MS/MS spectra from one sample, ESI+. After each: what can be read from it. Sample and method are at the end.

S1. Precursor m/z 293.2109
293.212 = 31 <precursor>; 275.200 = 29 <C18H27O2+ loss of H2O>; 151.112 = 15 <C10H15O+ loss of C8H14O2>; 149.096 = 13 <C10H13O+ loss of C8H16O2>; 147.117 = 15 <C11H15+ loss of C7H14O3>; 145.101 = 12 <C11H13+ loss of C7H16O3>; 143.107 = 11 <C8H15O2+ loss of C10H14O>; 137.096 = 17 <C9H13O+ loss of C9H16O2>; 135.117 = 11 <C10H15+ loss of C8H14O3>; 133.101 = 12; 125.096 = 20 <C8H13O+ loss of C10H16O2>; 123.081 = 16 <C8H11O+ loss of C10H18O2>; 119.086 = 17 <C9H11+ loss of C9H18O3>; 111.080 = 11 <C7H11O+ loss of C11H18O2>; 109.101 = 14 <C8H13+ loss of C10H16O3>; 109.065 = 12 <C7H9O+ loss of C11H20O2>; 107.086 = 17 <C8H11+ loss of C10H18O3>; 107.049 = 15 <C7H7O+ loss of C11H22O2>; 105.070 = 12 <C8H9+ loss of C10H20O3>; 101.060 = 100 <C5H9O2+ loss of C13H20O>; 99.044 = 17 <C5H7O2+ loss of C13H22O>; 95.086 = 20 <C7H11+ loss of C11H18O3>; 95.049 = 13 <C6H7O+ loss of C12H22O2>; 93.070 = 17 <C7H9+>; 83.086 = 11 <C6H11+>; 81.070 = 20 <C6H9+>; 69.070 = 15 <C5H9+>; 67.055 = 11 <C5H7+>
What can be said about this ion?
The ion is C18H29O3+. Confidence 1.00. Retention 158 s.

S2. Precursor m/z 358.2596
358.260 = 78 <precursor>; 305.175 = 15; 295.191 = 17 <C17H27O4+ loss of C2H9NO>; 238.152 = 12; 237.148 = 59; 181.086 = 25 <C10H13O3+ loss of C9H23NO2>; 165.091 = 13 <C10H13O2+ loss of C9H23NO3>; 153.091 = 14 <C9H13O2+>; 137.133 = 12 <C10H17+>; 137.096 = 12 <C9H13O+>; 135.081 = 15 <C9H11O+>; 133.101 = 13; 125.096 = 18 <C8H13O+>; 123.081 = 14 <C8H11O+>; 121.101 = 14 <C9H13+>; 119.086 = 19 <C9H11+>; 109.101 = 12 <C8H13+>; 109.065 = 14 <C7H9O+>; 107.086 = 21 <C8H11+>; 101.060 = 20 <C5H9O2+>; 99.044 = 20 <C5H7O2+>; 95.086 = 27 <C7H11+>; 95.049 = 13 <C6H7O+>; 93.070 = 18 <C7H9+>; 85.029 = 100 <C4H5O2+>; 81.070 = 24 <C6H9+>; 71.049 = 12 <C4H7O+>; 60.081 = 16 <C3H10N+>
Which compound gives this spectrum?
acylcarnitine; CAR 12:1;O; C19H35NO5; [M+H]+. Retention 162 s.

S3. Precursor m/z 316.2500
316.249 = 20 <precursor>; 299.201 = 3; 299.102 = 4; 281.172 = 3; 257.175 = 6 <C14H25O4+ loss of C3H9N>; 210.063 = 10; 209.060 = 41; 150.063 = 17; 149.060 = 100 <C9H9O2+ loss of C8H25NO2>; 137.133 = 4; 133.101 = 3; 131.085 = 3; 123.081 = 3; 119.085 = 3; 109.101 = 3; 107.086 = 3; 105.070 = 3; 105.034 = 21 <C7H5O+>; 95.086 = 7 <C7H11+>; 95.049 = 3; 93.070 = 5 <C7H9+>; 86.032 = 4; 85.029 = 52 <C4H5O2+>; 81.070 = 7 <C6H9+>; 79.054 = 4; 69.070 = 3; 67.055 = 3; 60.081 = 6 <C3H10N+>
Best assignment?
Lipid: CAR 10:0 (C17H33NO4, [M+H]+). Retention 179 s.

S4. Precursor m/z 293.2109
293.212 = 88 <precursor>; 275.201 = 100 <C18H27O2+ loss of H2O>; 183.102 = 36 <C10H15O3+ loss of C8H14>; 163.112 = 30 <C11H15O+ loss of C7H14O2>; 159.117 = 27 <C12H15+ loss of C6H14O3>; 151.112 = 32 <C10H15O+ loss of C8H14O2>; 149.096 = 41 <C10H13O+ loss of C8H16O2>; 147.117 = 37 <C11H15+ loss of C7H14O3>; 137.096 = 40 <C9H13O+ loss of C9H16O2>; 133.101 = 40; 123.081 = 40 <C8H11O+ loss of C10H18O2>; 121.101 = 41 <C9H13+ loss of C9H16O3>; 119.086 = 45 <C9H11+ loss of C9H18O3>; 109.101 = 50 <C8H13+ loss of C10H16O3>; 107.086 = 57 <C8H11+ loss of C10H18O3>; 105.070 = 31 <C8H9+ loss of C10H20O3>; 99.044 = 51 <C5H7O2+ loss of C13H22O>; 95.086 = 71 <C7H11+ loss of C11H18O3>; 95.049 = 41 <C6H7O+ loss of C12H22O2>; 93.070 = 57 <C7H9+>; 85.065 = 26 <C5H9O+>; 85.029 = 30 <C4H5O2+>; 83.086 = 38 <C6H11+>; 81.070 = 68 <C6H9+>; 79.055 = 30 <C6H7+>; 69.070 = 34 <C5H9+>; 67.055 = 41 <C5H7+>; 55.055 = 34 <C4H7+>
Annotation?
The ion is C18H29O3+. Class: Fatty Acyls. Confidence 1.00. Retention 182 s.

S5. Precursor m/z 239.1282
222.149 = 21; 221.154 = 1; 221.118 = 2; 194.154 = 5; 192.138 = 2; 166.086 = 3; 164.079 = 17; 163.076 = 100 <C10H11O2+ loss of C3H8O2>; 154.123 = 7; 137.096 = 1; 133.086 = 3; 123.044 = 3; 119.086 = 1; 117.091 = 4 <C6H13O2+ loss of C7H6O2>; 109.101 = 1; 106.037 = 13; 105.034 = 100 <C7H5O+ loss of C6H14O3>; 95.049 = 2; 91.054 = 2; 89.060 = 9 <C4H9O2+ loss of C9H10O2>; 87.044 = 1; 86.060 = 3; 81.070 = 1; 60.053 = 3; 59.050 = 78 <C3H7O+ loss of C10H12O3>; 57.034 = 5 <C3H5O+ loss of C10H14O3>
Annotation?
C13H19O4+; most likely C13H18O4 as [M+H]+. No structure assigned. Class: Benzene and substituted derivatives. Confidence 0.98. Retention 183 s.
Structure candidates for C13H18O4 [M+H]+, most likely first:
- 1-(2-hydroxypropoxy)propan-2-yl benzoate, CC(O)COCC(C)OC(=O)c1ccccc1, p=0.10
- not listed, p=0.90

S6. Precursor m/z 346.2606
311.221 = 30 <C18H31O4+ loss of H2O + NH3>; 294.215 = 20; 293.211 = 100 <C18H29O3+ loss of 2 H2O + NH3>; 275.201 = 22 <C18H27O2+ loss of H9NO3>; 212.137 = 12; 211.133 = 77; 193.123 = 35; 189.112 = 15 <C9H17O4+ loss of C9H19NO>; 173.118 = 20 <C9H17O3+ loss of C9H19NO2>; 163.112 = 19 <C11H15O+ loss of C7H21NO4>; 157.123 = 47 <C9H17O2+ loss of C9H19NO3>; 155.107 = 15 <C9H15O2+ loss of C9H21NO3>; 139.112 = 28 <C9H15O+>; 125.096 = 21 <C8H13O+>; 121.101 = 14 <C9H13+>; 109.101 = 20 <C8H13+>; 107.086 = 14 <C8H11+>; 99.081 = 21 <C6H11O+>; 97.101 = 17 <C7H13+>; 95.086 = 18 <C7H11+>; 95.049 = 15 <C6H7O+>; 93.070 = 18 <C7H9+>; 83.086 = 23 <C6H11+>; 81.070 = 20 <C6H9+>; 81.034 = 17 <C5H5O+>; 71.086 = 21 <C5H11+>; 69.070 = 13 <C5H9+>; 67.055 = 17 <C5H7+>
What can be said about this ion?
C18H36NO5+; most likely C18H32O5 as [M+NH4]+. No structure assigned. Confidence 0.99. Retention 188 s.

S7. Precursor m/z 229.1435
229.143 = 12 <precursor>; 212.137 = 16; 212.066 = 11; 211.133 = 100 <C12H19O3+ loss of H2O>; 194.126 = 14; 193.123 = 98 <C12H17O2+ loss of 2 H2O>; 175.148 = 14; 175.112 = 27 <C12H15O+ loss of 3 H2O>; 157.101 = 17 <C12H13+ loss of H8O4>; 147.117 = 21 <C11H15+ loss of CH6O4>; 142.159 = 20; 133.101 = 13; 119.086 = 17 <C9H11+ loss of C3H10O4>; 111.081 = 24 <C7H11O+ loss of C5H10O3>; 109.101 = 37 <C8H13+ loss of C4H8O4>; 105.070 = 12 <C8H9+ loss of C4H12O4>; 97.101 = 10 <C7H13+ loss of C5H8O4>; 95.086 = 28 <C7H11+ loss of C5H10O4>; 95.049 = 27 <C6H7O+ loss of C6H14O3>; 93.070 = 11 <C7H9+ loss of C5H12O4>; 91.054 = 13 <C7H7+ loss of C5H14O4>; 83.086 = 48 <C6H11+ loss of C6H10O4>; 83.049 = 13 <C5H7O+ loss of C7H14O3>; 81.070 = 25 <C6H9+ loss of C6H12O4>; 81.034 = 62 <C5H5O+ loss of C7H16O3>; 69.070 = 11 <C5H9+ loss of C7H12O4>; 67.055 = 28 <C5H7+ loss of C7H14O4>; 55.055 = 11 <C4H7+ loss of C8H14O4>
Which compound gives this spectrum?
The ion is C12H21O4+. Confidence 1.00. Retention 190 s.

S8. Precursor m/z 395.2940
395.293 = 100 <precursor>; 377.284 = 32 <C27H37O+ loss of H2O>; 285.184 = 29 <C19H25O2+ loss of C8H14>; 267.175 = 42 <C19H23O+ loss of C8H16O>; 254.201 = 40; 253.195 = 100 <C19H25+ loss of C8H14O2>; 213.164 = 47 <C16H21+ loss of C11H18O2>; 211.148 = 49 <C16H19+ loss of C11H20O2>; 199.148 = 48 <C15H19+ loss of C12H20O2>; 197.153 = 48 <C12H21O2+ loss of C15H18>; 185.133 = 44 <C14H17+>; 171.117 = 27 <C13H15+>; 159.117 = 82 <C12H15+>; 157.102 = 35 <C12H13+>; 147.117 = 38 <C11H15+>; 145.101 = 44 <C11H13+>; 135.117 = 27 <C10H15+>; 133.101 = 38; 131.086 = 35 <C10H11+>; 121.101 = 47 <C9H13+>; 119.086 = 30 <C9H11+>; 109.101 = 28 <C8H13+>; 107.086 = 58 <C8H11+>; 105.070 = 39 <C8H9+>; 103.039 = 26; 95.086 = 54 <C7H11+>; 93.070 = 48 <C7H9+>; 81.070 = 62 <C6H9+>
Identity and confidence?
The ion is C27H39O2+. Confidence 0.92. Retention 190 s.

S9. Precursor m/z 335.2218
335.220 = 86 <precursor>; 317.211 = 62 <C20H29O3+ loss of H2O>; 299.202 = 53; 201.128 = 35 <C14H17O+ loss of C6H14O3>; 175.097 = 63; 151.076 = 100 <C9H11O2+ loss of C11H20O2>; 145.101 = 31 <C11H13+ loss of C9H18O4>; 133.101 = 36; 131.086 = 30 <C10H11+>; 129.091 = 82; 125.096 = 38 <C8H13O+>; 121.102 = 29 <C9H13+>; 119.086 = 39 <C9H11+>; 111.081 = 51 <C7H11O+>; 107.086 = 39 <C8H11+>; 105.070 = 41 <C8H9+>; 99.081 = 32; 97.102 = 28 <C7H13+>; 97.065 = 30 <C6H9O+>; 95.086 = 72 <C7H11+>; 93.070 = 56 <C7H9+>; 91.054 = 42 <C7H7+>; 83.086 = 72 <C6H11+>; 81.070 = 50 <C6H9+>; 71.086 = 43; 69.070 = 40 <C5H9+>; 67.055 = 33 <C5H7+>; 55.055 = 33 <C4H7+>
Best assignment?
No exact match. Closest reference: FA 18:3;O2 ([M+H-H2O]+ 293.2111), shifted by +42.0106 (+C2H2O). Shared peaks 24, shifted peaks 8. Ion formula C20H31O4+. The formula is firmer than the structure. Retention 190 s.

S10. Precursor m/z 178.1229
178.123 = 100 <precursor>; 161.133 = 1; 137.096 = 3 <C9H13O+ loss of C2H3N>; 133.101 = 3; 121.101 = 2; 120.053 = 4; 119.086 = 3 <C9H11+ loss of C2H5NO>; 119.049 = 45 <C8H7O+ loss of C3H9N>; 116.002 = 3; 109.101 = 4 <C8H13+ loss of C3H3NO>; 109.029 = 2; 105.070 = 2; 105.034 = 3 <C7H5O+ loss of C4H11N>; 97.992 = 5; 95.086 = 3 <C7H11+ loss of C4H5NO>; 95.050 = 1; 93.070 = 2 <C7H9+ loss of C4H7NO>; 91.054 = 12 <C7H7+ loss of C4H9NO>; 89.060 = 1; 88.023 = 4; 81.070 = 3 <C6H9+ loss of C5H7NO>; 79.018 = 8 <C5H3O+ loss of C6H13N>; 73.029 = 12; 69.070 = 1; 67.055 = 2 <C5H7+ loss of C6H9NO>; 59.074 = 2; 58.066 = 19 <C3H8N+ loss of C8H8O>; 56.965 = 4
Annotation?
The ion is C11H16NO+. Confidence 1.00. Retention 191 s.
Structure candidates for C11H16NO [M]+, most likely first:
- (2-formylphenyl)methyl-trimethylazanium, C[N+](C)(C)Cc1ccccc1C=O, p=0.16
- trimethyl(phenacyl)azanium, C[N+](C)(C)CC(=O)c1ccccc1, p=0.09
- (3-formylphenyl)methyl-trimethylazanium, C[N+](C)(C)Cc1cccc(C=O)c1, p=0.06
- not listed, p=0.69

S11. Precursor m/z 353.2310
353.230 = 100 <precursor>; 335.221 = 7 <C20H31O4+ loss of H2O>; 317.211 = 8 <C20H29O3+ loss of 2 H2O>; 299.200 = 2 <C20H27O2+ loss of 3 H2O>; 149.060 = 4; 147.117 = 3 <C11H15+>; 145.101 = 2 <C11H13+>; 135.117 = 3 <C10H15+>; 133.101 = 4; 131.086 = 3 <C10H11+>; 123.081 = 2 <C8H11O+>; 121.101 = 5 <C9H13+>; 119.086 = 3 <C9H11+>; 111.080 = 3 <C7H11O+>; 109.101 = 4 <C8H13+>; 109.065 = 3 <C7H9O+>; 107.086 = 4 <C8H11+>; 105.070 = 3 <C8H9+>; 99.080 = 3; 95.086 = 7 <C7H11+>; 93.070 = 6 <C7H9+>; 91.054 = 3 <C7H7+>; 83.086 = 4 <C6H11+>; 81.070 = 5 <C6H9+>; 79.054 = 3 <C6H7+>; 71.086 = 3; 69.070 = 3 <C5H9+>; 67.055 = 5 <C5H7+>
What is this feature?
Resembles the [M+H-H2O]+ spectrum of FA 18:2;O3 (m/z 311.2217); the precursor differs by +C2H2O. (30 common, 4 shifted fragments) Ion formula C20H33O5+. The scaffold is a hypothesis. Retention 193 s.

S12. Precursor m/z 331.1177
277.216 = 1; 189.112 = 1; 177.164 = 1; 166.058 = 10; 165.055 = 100 <C9H9O3+ loss of C9H10O3>; 150.063 = 7; 149.060 = 83 <C9H9O2+ loss of C9H10O4>; 125.096 = 2; 122.032 = 3; 121.101 = 1; 121.028 = 39 <C7H5O2+>; 109.101 = 1; 107.086 = 1; 105.034 = 11 <C7H5O+>; 97.101 = 1; 95.086 = 2; 85.028 = 1; 81.070 = 2
What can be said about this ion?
C18H19O6+; most likely C18H18O6 as [M+H]+. No structure assigned. Class: Benzene and substituted derivatives. Confidence 0.98. Retention 200 s.
Structure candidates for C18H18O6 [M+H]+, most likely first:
- O=C(OCCOCCOC(=O)c1ccc(O)cc1)c1ccccc1 (in silico), p=0.15
- O=C(OCCOCCOC(=O)c1ccccc1O)c1ccccc1 (in silico), p=0.03
- not listed, p=0.82

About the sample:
Species: Homo sapiens
Mass spectrometer: Q Exactive
Time: day 6
Method: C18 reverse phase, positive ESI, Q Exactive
Material: feces
Extract: ethanol-water (9:1)
